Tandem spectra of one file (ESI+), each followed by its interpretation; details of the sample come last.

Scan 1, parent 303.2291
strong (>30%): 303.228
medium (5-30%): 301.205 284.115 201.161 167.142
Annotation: Ion formula C18H32NaO2+; adduct and structure open. Another ion of the same compound would help confirm this. RT = 315 s

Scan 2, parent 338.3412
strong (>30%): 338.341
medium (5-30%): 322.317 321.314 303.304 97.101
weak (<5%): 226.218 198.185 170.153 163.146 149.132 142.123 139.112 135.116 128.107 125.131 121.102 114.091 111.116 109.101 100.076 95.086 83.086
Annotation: [M+H]+ of FA 22:1 amide, C22H43NO; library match, given at the level the spectrum supports. The chain is known only by its carbons and double bonds. RT = 355 s.
Peak formulas, by exact mass: 83.086 C6H11+; 95.086 C7H11+; 97.101 C7H13+; 100.076 C5H10NO+; 109.101 C8H13+; 111.116 C8H15+; 114.091 C6H12NO+; 121.102 C9H13+; 125.131 C9H17+; 128.107 C7H14NO+; 135.116 C10H15+; 139.112 C9H15O+ (C13H29N lost); 142.123 C8H16NO+ (C14H28 lost); 149.132 C11H17+ (C11H27NO lost); 170.153 C10H20NO+ (C12H24 lost); 198.185 C12H24NO+ (C10H20 lost); 226.218 C14H28NO+ (C8H16 lost); 303.304 C22H39+ (H2O + NH3 lost); 321.314 C22H41O+ (NH3 lost); 338.341 C22H44NO+ precursor

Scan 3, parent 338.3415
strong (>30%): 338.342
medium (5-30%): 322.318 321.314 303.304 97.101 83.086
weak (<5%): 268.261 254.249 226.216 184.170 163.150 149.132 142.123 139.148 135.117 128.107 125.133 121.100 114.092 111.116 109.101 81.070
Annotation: [M+H]+ of FA 22:1 amide, C22H43NO. RT = 356 s.
Peak formulas, by exact mass: 81.070 C6H9+; 83.086 C6H11+; 97.101 C7H13+; 109.101 C8H13+; 111.116 C8H15+; 114.092 C6H12NO+; 121.100 C9H13+; 125.133 C9H17+; 128.107 C7H14NO+; 135.117 C10H15+; 139.148 C10H19+ (C12H25NO lost); 142.123 C8H16NO+ (C14H28 lost); 149.132 C11H17+ (C11H27NO lost); 163.150 C12H19+ (C10H25NO lost); 184.170 C11H22NO+ (C11H22 lost); 226.216 C14H28NO+ (C8H16 lost); 254.249 C16H32NO+ (C6H12 lost); 268.261 C17H34NO+ (C5H10 lost); 303.304 C22H39+ (H2O + NH3 lost); 321.314 C22H41O+ (NH3 lost); 338.342 C22H44NO+ precursor

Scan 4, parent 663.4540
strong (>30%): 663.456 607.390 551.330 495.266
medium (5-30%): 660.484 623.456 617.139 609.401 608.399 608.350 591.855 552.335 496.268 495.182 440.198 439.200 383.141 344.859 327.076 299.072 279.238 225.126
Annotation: Formula C42H63O4P, ion [M+H]+. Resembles Tris(2,4-di-tert-butylphenyl)phosphate (CC(C)(C)c1ccc(OP(=O)(Oc2ccc(C(C)(C)C)cc2C(C)(C)C)Oc2ccc(C(C)(C)C)cc2C(C)(C)C)c(C(C)(C)C)c1) but not peak for peak; possibly an isomer. RT = 377 s.
Peak formulas, by exact mass: 327.076 C18H16O4P+; 383.141 C22H24O4P+; 439.200 C26H32O4P+; 495.266 C30H40O4P+ (C12H24 lost); 551.330 C34H48O4P+ (C8H16 lost); 607.390 C38H56O4P+ (C4H8 lost); 663.456 C42H64O4P+ precursor

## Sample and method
Organism: Homo sapiens
MS platform: maXis
Preparation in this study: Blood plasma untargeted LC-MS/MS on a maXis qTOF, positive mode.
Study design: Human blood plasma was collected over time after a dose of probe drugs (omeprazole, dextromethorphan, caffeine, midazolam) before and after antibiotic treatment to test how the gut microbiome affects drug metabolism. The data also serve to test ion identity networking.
Time: 060 min after dosing
Clinical group: after antibiotics
Method: LC-MS/MS positive mode maXis
Treatment: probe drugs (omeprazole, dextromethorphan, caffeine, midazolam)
Material: blood plasma
Project: INN - Drug Metabolism Blood
Keywords: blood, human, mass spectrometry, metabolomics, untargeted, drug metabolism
